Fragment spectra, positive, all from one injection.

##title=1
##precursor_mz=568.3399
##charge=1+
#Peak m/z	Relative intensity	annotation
184.074	1.00	C5H15NO4P+
104.108	0.81	C5H14NO+
86.097	0.27	C5H12N+
568.336	0.07
399.345	0.07
239.045	0.06
106.968	0.05
121.978	0.05
53.918	0.05
$$$$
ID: [M+H]+ of LPC 22:6, C30H50NO7P (rule-based lipid annotation). Double-bond position and branching are not determined. Observed at 150 s.

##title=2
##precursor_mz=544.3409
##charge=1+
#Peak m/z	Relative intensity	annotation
184.074	1.00	C5H15NO4P+
104.108	0.86	C5H14NO+
86.097	0.18	C5H12N+
544.338	0.17	C28H51NO7P+ (precursor)
432.173	0.08
511.573	0.07
207.770	0.07
245.235	0.07
324.355	0.07
57.016	0.05
53.013	0.05
$$$$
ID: Fragments are those of a lysophosphatidylcholine. Mass fits LPC 20:4, C28H50NO7P, as [M+H]+. Double-bond position and branching are not determined. Observed at 151 s.

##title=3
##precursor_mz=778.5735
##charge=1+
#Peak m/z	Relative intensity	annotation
184.074	1.00	C5H15NO4P+
71.086	0.80	C5H11+
57.071	0.79	C4H9+
85.102	0.52	C6H13+
86.097	0.34	C5H12N+
146.982	0.31
57.034	0.30	C3H5O+
637.554	0.18
595.468	0.10
185.077	0.09
638.551	0.08
83.086	0.07	C6H11+
81.071	0.07	C6H9+
386.275	0.07
107.086	0.06	C8H11+
79.055	0.06	C6H7+
93.071	0.06	C7H9+
584.343	0.05
$$$$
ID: Composition C45H81NO7P+; not identified further. Confidence 0.91. Observed at 152 s.

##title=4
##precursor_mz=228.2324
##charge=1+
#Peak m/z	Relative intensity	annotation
228.233	1.00	C14H30NO+ (precursor)
95.086	0.14	C7H11+
109.102	0.08	C8H13+
123.080	0.07
111.080	0.06	C7H11O+
175.148	0.06
93.070	0.06	C7H9+
186.185	0.05
181.039	0.05
57.071	0.05	C4H9+
153.901	0.05
82.040	0.05
97.961	0.05
$$$$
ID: Composition C14H30NO+; not identified further. Confidence 0.95. Observed at 160 s.

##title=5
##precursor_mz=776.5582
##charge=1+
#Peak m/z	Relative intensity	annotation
385.274	1.00	C18H42O6P+
184.074	0.78	C5H15NO4P+
392.294	0.30	C20H43NO4P+
93.070	0.26	C7H9+
91.055	0.25	C7H7+
81.071	0.21	C6H9+
67.055	0.20	C5H7+
79.055	0.20	C6H7+
119.086	0.19	C9H11+
294.317	0.18	C20H40N+
95.086	0.17	C7H11+
107.086	0.14	C8H11+
386.278	0.12
105.070	0.10	C8H9+
86.097	0.10	C5H12N+
121.102	0.09	C9H13+
131.086	0.09	C10H11+
307.301	0.09	C21H39O+
$$$$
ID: Composition C45H79NO7P+; not identified further. Confidence 1.00. Observed at 160 s.

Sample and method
Acquired on: Q Exactive
Study design: Serum from mice infected with LCMV was profiled by untargeted LC-MS/MS using an extraction protocol with a No Phree kit.
Run type: blank
Method: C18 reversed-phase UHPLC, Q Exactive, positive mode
Dataset: Lab Serum Samples - No Phree Kit 020520
